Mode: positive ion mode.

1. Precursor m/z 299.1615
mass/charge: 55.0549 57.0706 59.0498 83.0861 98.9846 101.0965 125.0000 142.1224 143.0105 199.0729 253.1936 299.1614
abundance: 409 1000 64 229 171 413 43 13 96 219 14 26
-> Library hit: Bis(2-butoxyethyl) hydrogen phosphate; C12H27O6P; [M+H]+; CCCCOCCOP(=O)(O)OCCOCCCC. RT = 604 s.
Peak assignments: 299.1614 = C12H28O6P+ (precursor); 199.0729 = C6H16O5P+ (piece *OP(=O)(O)OCCOCCCC); 143.0105 = C2H8O5P+; 101.0965 = C6H13O+ (piece *CCOCCCC); 98.9846 = H4O4P+; 83.0861 = C6H11+; 59.0498 = C3H7O+; 57.0706 = C4H9+ (piece *CCCC); 55.0549 = C4H7+

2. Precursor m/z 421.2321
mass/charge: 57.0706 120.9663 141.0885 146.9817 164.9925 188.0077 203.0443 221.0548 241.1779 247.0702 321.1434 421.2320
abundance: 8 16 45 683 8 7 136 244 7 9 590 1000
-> Ion C18H39NaO7P+, likely [M+Na]+ of C18H39O7P; structure open. Likely class: Organic phosphoric acids and derivatives. Confidence 1.00. RT = 604 s.
Peak assignments: 421.2320 = C18H39NaO7P+ (precursor); 321.1434 = C12H27NaO6P+; 221.0548 = C6H15NaO5P+; 203.0443 = C6H13NaO4P+; 146.9817 = C2H5NaO4P+; 141.0885 = C6H14NaO2+
Structure candidates for C18H39O7P [M+Na]+, most likely first: Tri(butoxyethyl)phosphate, CCCCOCCOP(=O)(OCCOCCCC)OCCOCCCC 17%; not listed 83%

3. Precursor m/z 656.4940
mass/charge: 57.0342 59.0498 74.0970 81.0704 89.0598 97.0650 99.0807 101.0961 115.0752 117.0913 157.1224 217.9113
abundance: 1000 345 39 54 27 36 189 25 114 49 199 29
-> Ion C33H70NO11+, likely [M+NH4]+ of C33H66O11; structure open. Likely class: Organooxygen compounds. Confidence 0.96. RT = 604 s.
Peak assignments: 157.1224 = C9H17O2+; 117.0913 = C6H13O2+; 115.0752 = C6H11O2+; 99.0807 = C6H11O+; 81.0704 = C6H9+; 59.0498 = C3H7O+; 57.0342 = C3H5O+
Structure candidates for C33H66O11 [M+NH4]+, most likely first: C=CCOCC(C)OCC(C)OCC(C)OCC(C)OCC(C)OCC(C)OCC(C)OCC(C)OCC(C)OCC(C)O (in silico) 10%; C=CCOC(C)COC(C)COC(C)COC(C)COC(C)COC(C)COC(C)COC(C)COC(C)COC(C)CO (in silico) 8%; CCC(C)(C)C(=O)OCC(C)OCC(C)OCC(C)OCC(C)OCC(C)OCC(C)OCC(C)OCC(C)OCC(C)O 3%; C=CCOCCCOCCCOCCCOCCCOCCCOCCCOCCCOCCCOCCCOCC(C)O 3%; not listed 76%

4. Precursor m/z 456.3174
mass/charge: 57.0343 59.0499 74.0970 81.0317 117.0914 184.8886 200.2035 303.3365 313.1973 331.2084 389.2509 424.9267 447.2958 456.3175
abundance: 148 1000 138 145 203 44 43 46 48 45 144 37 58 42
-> Unknown. RT = 606 s

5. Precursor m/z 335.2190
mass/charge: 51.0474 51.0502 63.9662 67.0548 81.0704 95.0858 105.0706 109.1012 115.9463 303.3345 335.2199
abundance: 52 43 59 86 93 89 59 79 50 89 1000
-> The ion is C18H32NaO4+. Another ion of the same compound would help confirm this. Confidence 0.95. RT = 606 s.
Peak assignments: 335.2199 = C18H32NaO4+ (precursor); 109.1012 = C8H13+; 105.0706 = C8H9+; 95.0858 = C7H11+; 81.0704 = C6H9+; 67.0548 = C5H7+

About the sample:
Source given for the study: environmental samples
Instrument: Q Exactive HF
Study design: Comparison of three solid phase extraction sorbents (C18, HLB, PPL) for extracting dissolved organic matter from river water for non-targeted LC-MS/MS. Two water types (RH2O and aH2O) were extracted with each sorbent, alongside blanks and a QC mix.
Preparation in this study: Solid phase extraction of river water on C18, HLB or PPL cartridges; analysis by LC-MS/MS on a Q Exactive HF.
Run details: material: river water dissolved organic matter; extract: C18 solid phase extraction
Study: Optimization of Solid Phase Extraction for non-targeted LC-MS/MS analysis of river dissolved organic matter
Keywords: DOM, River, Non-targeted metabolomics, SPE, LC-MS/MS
